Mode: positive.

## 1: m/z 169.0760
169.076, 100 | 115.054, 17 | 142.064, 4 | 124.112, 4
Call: C11H9N2+; most likely C11H8N2 as [M+H]+. No structure assigned. RT 1.9 min.
Structure candidates for C11H8N2 [M+H]+, most likely first: Norharman, c1ccc2c(c1)[nH]c1cnccc12: 42%; Carboline, c1ccc2c(c1)[nH]c1ncccc12: 8%; 3-phenylpent-2-enedinitrile, N#CC=C(CC#N)c1ccccc1: 4%; none of these: 46%
Peak formulas, by exact mass: 115.054: C9H7+ loss of C2H2N2; 142.064: C10H8N+ loss of HCN; 169.076: C11H9N2+ (precursor)

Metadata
Organism or sample type: Burkholderia
MS platform: impact
Time: 48 h
Medium: LB
Extract: solid-phase extraction
Strain: Burkholderia cenocepacia C5424
Data set: Burkholderia trimethoprim LB
MassIVE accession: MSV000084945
